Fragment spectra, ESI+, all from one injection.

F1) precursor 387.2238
strong (>30%): 70.0650 [C4H8N+]
medium (5-30%): 72.0805 [C4H10N+] 74.0598 [C3H8NO+] 84.0806 [C5H10N+] 86.0962 [C5H12N+] 138.9057 171.1125 [C8H15N2O2+] 183.1490 [C10H19N2O+] 189.1229 [C8H17N2O3+] 274.1884 286.1771 387.2241 [precursor]
weak (<5%): 112.0870 [C5H10N3+] 116.0707 [C5H10NO2+] 127.0853 147.9159 314.8268 375.3623
ID: Likely formula C17H30N4O6 ([M+H]+, ion C17H31N4O6+). RT 201 s.

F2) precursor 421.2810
strong (>30%): 84.0807 [C5H10N+] 129.1020
medium (5-30%): 70.0650 [C4H8N+] 120.0806 276.1707 [C15H22N3O2+] 293.1859 [C16H25N2O3+] 421.2793 [precursor]
weak (<5%): 86.0965 [C5H12N+]
ID: Likely formula C22H36N4O4 ([M+H]+, ion C22H37N4O4+). Class: Polypeptides. RT 245 s.
Possible structures for C22H36N4O4 [M+H]+ (probability): COC(=O)C(Cc1ccccc1)NC(=O)C(CC(C)C)NC(=O)C(N)CCCCN (in silico) (0.07) | COC(=O)C(CC(C)C)NC(=O)C(Cc1ccccc1)NC(=O)C(N)CCCCN (in silico) (0.03) | none of these (0.90)

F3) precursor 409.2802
strong (>30%): 86.0962 [C5H12N+] 120.0806 146.1174 [C7H16NO2+] 191.1179 [C11H15N2O+]
medium (5-30%): 91.0695 219.1125 [C12H15N2O2+]
ID: Composition C21H37N4O4+; not identified further. This ion alone may not settle the call. RT 284 s.

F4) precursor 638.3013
strong (>30%): 72.0807 [C4H10N+] 114.0912 [C6H12NO+] 142.0862 [C7H12NO2+] 326.1342 [C14H20N3O6+] 425.2008
medium (5-30%): 60.0443 [C2H6NO+] 70.0289 [C3H4NO+] 86.0961 [C5H12N+] 88.0392 [C3H6NO2+] 104.0527 120.0807 133.0816 185.0556 [C7H9N2O4+] 191.2321 196.0958 [C10H14NO3+] 257.1125 [C11H17N2O5+] 335.6598 344.1440 391.9925 500.8411
ID: Likely formula C29H43N5O11 ([M+H]+, ion C29H44N5O11+). Class: Carboxylic acids and derivatives. RT 278 s.
Possible structures for C29H43N5O11 [M+H]+ (probability): COC(=O)C(Cc1ccc(O)cc1)NC(=O)C(NC(=O)C(CO)NC(=O)C(CC(=O)O)NC(=O)C(NC(C)=O)C(C)C)C(C)C (in silico) (0.22) | none of these (0.78)

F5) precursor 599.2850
strong (>30%): 87.0552 [C3H7N2O+] 104.0527 [C4H10NS+] 120.0806 146.0632 [C6H12NOS+] 288.1005
medium (5-30%): 56.0496 [C3H6N+] 61.0108 [C2H5S+] 70.0287 [C3H4NO+] 70.0650 [C4H8N+] 98.0600 [C5H8NO+] 130.0649 [C9H8N+] 172.0754 [C11H10NO+] 174.0582 [C7H12NO2S+] 175.0862 [C10H11N2O+] 217.0967 [C12H13N2O2+] 234.1238 [C12H16N3O2+] 262.1178 [C13H16N3O3+] 267.1335 [C13H19N2O4+] 364.1488 407.1724 435.1675 [C20H27N4O5S+] 557.3240
ID: Likely formula C26H39N5O8S ([M+NH4]+, ion C26H43N6O8S+). RT 277 s.

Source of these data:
Species: Mus musculus
Instrument: Q Exactive
This injection: genotype: Baat knockout; extract: 70% methanol; material: liver
Study: BAAT knockout mouse metabolome
Accession: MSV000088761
